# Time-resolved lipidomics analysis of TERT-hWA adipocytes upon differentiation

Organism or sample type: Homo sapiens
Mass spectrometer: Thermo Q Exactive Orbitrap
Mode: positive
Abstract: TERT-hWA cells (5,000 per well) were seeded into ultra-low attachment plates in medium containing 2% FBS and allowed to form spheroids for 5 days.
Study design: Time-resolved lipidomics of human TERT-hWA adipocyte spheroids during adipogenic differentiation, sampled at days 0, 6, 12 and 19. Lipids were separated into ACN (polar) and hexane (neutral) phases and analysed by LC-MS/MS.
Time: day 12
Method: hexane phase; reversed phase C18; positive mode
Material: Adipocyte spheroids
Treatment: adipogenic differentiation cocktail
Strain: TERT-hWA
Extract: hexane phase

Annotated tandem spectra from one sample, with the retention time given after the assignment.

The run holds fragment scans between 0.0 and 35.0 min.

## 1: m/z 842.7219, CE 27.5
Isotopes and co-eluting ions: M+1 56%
67.055:31[C5H7+] 69.071:24[C5H9+] 71.086:24[C5H11+] 81.071:44[C6H9+] 83.086:31[C6H11+] 85.102:19[C6H13+] 91.055:18[C7H7+] 93.071:17[C7H9+] 95.086:55[C7H11+] 97.102:22[C7H13+] 105.070:17[C8H9+] 109.102:37[C8H13+] 119.086:22[C9H11+] 121.102:32[C9H13+] 123.117:21[C9H15+] 133.102:21[C10H13+] 135.117:26[C10H15+] 203.180:33[C15H23+] 269.227:19[C20H29+] 283.227:24[C17H31O3+] 313.274:22[C19H37O3+] 521.458:100[C33H61O4+]
## 2: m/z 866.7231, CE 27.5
67.055:48[C5H7+] 69.071:42[C5H9+] 71.086:22[C5H11+] 81.071:81[C6H9+] 83.086:59[C6H11+] 93.071:22[C7H9+] 95.086:70[C7H11+] 97.102:44[C7H13+] 109.102:48[C8H13+] 111.117:21[C8H15+] 121.102:54[C9H13+] 123.117:28[C9H15+] 131.086:24[C10H11+] 135.117:46[C10H15+] 201.164:28[C15H21+] 237.222:41[C16H29O+] 311.258:54[C19H35O3+] 547.473:92[C35H63O4+] 549.489:79[C35H65O4+] 551.503:41 575.505:100[C37H67O4+] 577.520:76[C37H69O4+]
## 3: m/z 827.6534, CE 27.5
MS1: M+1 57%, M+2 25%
67.055:32[C5H7+] 71.086:45[C5H11+] 81.071:56[C6H9+] 83.086:24[C6H11+] 93.070:30[C7H9+] 95.086:49[C7H11+] 97.005:26[C3H6KO+] 97.008:69 121.102:44[C9H13+] 123.117:33[C9H15+] 137.133:27[C10H17+] 166.201:25 226.952:39 261.222:100[C18H29O+] 317.248:29[C21H33O2+] 373.852:23 409.048:24 432.498:25 557.727:28 571.470:48 787.282:25 813.001:25
## 4: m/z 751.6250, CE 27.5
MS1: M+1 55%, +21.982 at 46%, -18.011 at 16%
57.071:100[C4H9+] 66.027:13 88.113:18 253.123:19[C17H17O2+] 257.081:18[C15H13O4+] 267.138:10[C18H19O2+] 295.133:17[C19H19O3+] 309.185:59[C21H25O2+] 313.144:19[C19H21O4+] 323.201:13 351.196:17[C23H27O3+] 365.248:67[C25H33O2+] 369.207:27[C23H29O4+] 407.259:11[C27H35O3+] 421.311:14[C29H41O2+] 425.269:18[C27H37O4+] 435.326:15[C30H43O2+] 481.332:14[C31H45O4+] 565.425:10 621.488:32[C41H65O4+] 677.551:32[C45H73O4+] 733.613:16[C49H81O4+]
## 5: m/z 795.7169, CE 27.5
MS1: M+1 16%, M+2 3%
57.071:36[C4H9+] 67.055:31[C5H7+] 69.071:37[C5H9+] 71.086:31[C5H11+] 81.071:55[C6H9+] 83.086:50[C6H11+] 95.086:64[C7H11+] 96.090:27 97.102:40[C7H13+] 109.102:47[C8H13+] 121.102:35[C9H13+] 123.117:24[C9H15+] 135.117:31[C10H15+] 520.446:38 521.449:73 522.457:86 523.464:100 524.467:76 549.481:23 550.489:38 551.496:54 552.499:52
## 6: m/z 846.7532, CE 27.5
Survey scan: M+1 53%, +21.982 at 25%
67.055:51[C5H7+] 69.071:38[C5H9+] 81.071:66[C6H9+] 83.086:39[C6H11+] 95.086:68[C7H11+] 97.102:30[C7H13+] 107.086:17[C8H11+] 109.102:38[C8H13+] 111.117:19[C8H15+] 121.102:45[C9H13+] 123.117:32[C9H15+] 135.117:39[C10H15+] 137.133:22[C10H17+] 149.133:19[C11H17+] 237.222:29[C16H29O+] 238.225:16 547.471:26 548.477:56 549.480:57 573.490:27[C37H65O4+] 574.493:89 575.496:100[C36H65NO4+•]
## 7: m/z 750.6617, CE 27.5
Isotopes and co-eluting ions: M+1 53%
57.071:22[C4H9+] 67.055:13[C5H7+] 69.071:16[C5H9+] 71.086:22[C5H11+] 81.071:33[C6H9+] 83.086:20[C6H11+] 88.113:100 95.086:31[C7H11+] 97.102:17[C7H13+] 109.102:16[C8H13+] 121.102:22[C9H13+] 123.117:13[C9H15+] 135.117:16[C10H15+] 141.128:14[C9H17O+] 149.133:14[C11H17+] 216.923:58 226.952:40 237.221:18[C16H29O+] 451.379:58[C28H51O4+] 479.410:70[C30H55O4+] 507.442:20[C32H59O4+] 575.504:33[C37H67O4+]
## 8: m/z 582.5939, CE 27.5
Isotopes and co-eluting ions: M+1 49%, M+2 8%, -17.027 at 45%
97.006:9 97.009:9 106.951:5 177.049:4 226.952:5 242.926:7 281.296:33[C18H37N2+] 282.280:100[C18H36NO+] 299.306:58[C18H39N2O+] 426.785:5 537.536:10[C34H69N2O2+] 551.429:5 554.785:5
## 9: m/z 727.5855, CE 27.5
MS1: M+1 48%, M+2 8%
57.071:4[C4H9+] 81.071:11[C6H9+] 83.086:5[C6H11+] 88.113:8 95.086:8[C7H11+] 97.006:8 97.102:4[C7H13+] 109.102:4[C8H13+] 121.102:6[C9H13+] 123.117:4[C9H15+] 144.857:3 237.222:7[C16H29O+] 288.954:4 335.769:3 426.249:4 440.427:4 451.379:31 473.361:21[C28H50NaO4+] 547.471:10[C33H64NaO4+] 569.454:18[C35H62NaO4+] 620.482:5 727.586:100[C44H80NaO6+ precursor]
## 10: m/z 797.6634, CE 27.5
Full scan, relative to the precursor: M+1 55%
57.070:3[C4H9+] 67.055:3[C5H7+] 69.070:3[C5H9+] 71.086:3[C5H11+] 81.071:5[C6H9+] 83.086:5[C6H11+] 95.086:7[C7H11+] 97.102:4[C7H13+] 109.102:4[C8H13+] 121.102:4[C9H13+] 123.117:3[C9H15+] 135.117:4[C10H15+] 237.222:4[C16H29O+] 519.442:8 521.458:20 541.424:9[C33H58NaO4+] 543.440:21[C33H60NaO4+] 547.473:7 549.489:7 569.455:9[C35H62NaO4+] 571.471:7[C35H64NaO4+] 797.665:100[C49H90NaO6+ precursor]
## 11: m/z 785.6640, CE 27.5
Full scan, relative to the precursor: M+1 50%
57.071:6[C4H9+] 69.071:4[C5H9+] 71.086:4[C5H11+] 81.071:3[C6H9+] 83.086:4[C6H11+] 85.102:4[C6H13+] 95.086:8[C7H11+] 97.102:3[C7H13+] 109.102:5[C8H13+] 121.102:2[C9H13+] 123.117:4[C9H15+] 135.117:3[C10H15+] 507.443:6[C32H59O4+] 509.457:9 521.458:12 529.425:5[C32H58NaO4+] 531.440:8[C32H60NaO4+] 535.473:11 543.440:10[C33H60NaO4+] 557.455:10[C34H62NaO4+] 571.470:3[C35H64NaO4+] 785.665:100[C48H90NaO6+ precursor]
## 12: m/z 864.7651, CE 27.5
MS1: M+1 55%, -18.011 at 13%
67.055:13[C5H7+] 69.071:16[C5H9+] 71.086:16[C5H11+] 81.071:32[C6H9+] 83.086:28[C6H11+] 85.102:13[C6H13+] 95.086:39[C7H11+] 97.102:21[C7H13+] 109.102:24[C8H13+] 111.117:10[C8H15+] 121.102:14[C9H13+] 123.117:16[C9H15+] 135.117:14[C10H15+] 155.143:11[C10H19O+] 237.222:10[C16H29O+] 245.227:9[C18H29+] 549.489:70[C35H65O4+] 565.484:16[C35H65O5+] 577.520:25[C37H69O4+] 591.499:100[C37H67O5+] 593.515:28[C37H69O5+] 796.652:26
## 13: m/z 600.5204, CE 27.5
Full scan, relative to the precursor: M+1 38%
57.071:21[C4H9+] 69.071:8[C5H9+] 71.050:21[C4H7O+] 71.086:16[C5H11+] 81.071:11[C6H9+] 83.086:5[C6H11+] 85.102:8[C6H13+] 89.060:32 95.086:16[C7H11+] 97.007:10 97.102:5[C7H13+] 109.102:12[C8H13+] 111.117:5[C8H15+] 123.117:8[C9H15+] 133.086:25 177.112:6 211.206:21[C14H27O+] 226.952:5 327.254:17[C19H35O4+] 355.285:100[C21H39O4+] 383.316:8[C23H43O4+] 495.442:35[C31H59O4+]
## 14: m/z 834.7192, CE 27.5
69.071:24[C5H9+] 81.071:28[C6H9+] 83.086:33[C6H11+] 91.058:52 95.086:36[C7H11+] 97.102:24[C7H13+] 109.102:27[C8H13+] 121.102:32[C9H13+] 135.117:23[C10H15+] 167.056:30[C5H11O6+] 225.044:22 239.095:46[C15H13NO2+•] 299.062:46 300.061:22 355.070:51 356.072:27 357.068:31 359.029:22 521.458:100[C33H61O4+] 547.474:37[C35H63O4+] 561.452:31[C35H61O5+] 563.468:30[C35H63O5+]
## 15: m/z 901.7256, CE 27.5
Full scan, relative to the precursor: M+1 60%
67.055:3[C5H7+] 69.071:2[C5H9+] 81.071:5[C6H9+] 83.086:3[C6H11+] 95.086:5[C7H11+] 97.102:3[C7H13+] 109.102:3[C8H13+] 121.102:3[C9H13+] 135.117:3[C10H15+] 311.258:4 327.230:3[C20H32NaO2+] 339.290:3[C21H39O3+] 549.489:3 571.472:4[C35H64NaO4+] 575.505:6 597.487:14[C37H66NaO4+] 619.471:12[C39H64NaO4+] 623.504:2 625.519:4 645.486:5[C41H66NaO4+] 647.502:15[C41H68NaO4+] 901.727:100[C57H98NaO6+ precursor]
## 16: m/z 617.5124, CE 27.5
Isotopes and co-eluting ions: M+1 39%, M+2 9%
57.071:1[C4H9+] 89.060:1 97.007:1 105.070:1[C8H9+] 305.245:1[C18H34NaO2+] 313.274:3[C19H37O3+] 335.257:1[C19H36NaO3+] 339.290:4 361.272:3[C21H38NaO3+] 617.513:100[C37H70NaO5+ precursor]

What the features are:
1 (842.7219): Tentative composition C53H96NO6+. RT 18.1 min.
2 (866.7231): Composition C55H96NO6+; not identified further. (p = 0.90). RT 17.1 min.
3 (827.6534): Tentative composition C50H92KO6+. RT 18.8 min.
4 (751.6250): Tentative composition C49H83O5+. (p = 0.81). RT 15.7 min.
5 (795.7169): Composition C48H95N2O6+; not identified further. Another ion of the same compound would help confirm this. (p = 0.90). RT 18.3 min.
6 (846.7532): Composition C53H100NO6+; not identified further. RT 18.2 min.
7 (750.6617): Composition C46H88NO6+; not identified further. RT 16.6 min.
8 (582.5939): Composition C36H76N3O2+; not identified further. Another ion of the same compound would help confirm this. RT 13.2 min.
9 (727.5855): Tentative composition C44H80NaO6+. RT 15.4 min.
10 (797.6634): Ion C49H90NaO6+, likely [M+Na]+ of C49H90O6; structure open. RT 18.2 min.
11 (785.6640): Ion C48H90NaO6+, likely [M+Na]+ of C48H90O6; structure open. Class: Glycerolipids. (p = 0.98). RT 18.9 min.
12 (864.7651): Composition C53H102NO7+; not identified further. RT 17.2 min.
13 (600.5204): Ion C35H70NO6+, likely [M+NH4]+ of C35H66O6; structure open. Class: Glycerolipids. RT 12.6 min.
14 (834.7192): Composition C51H96NO7+; not identified further. (p = 0.96). RT 14.4 min.
15 (901.7256): Ion C57H98NaO6+, likely [M+Na]+ of C57H98O6; structure open. RT 19.0 min.
16 (617.5124): Composition C37H70NaO5+; not identified further. (p = 1.00). RT 13.4 min.
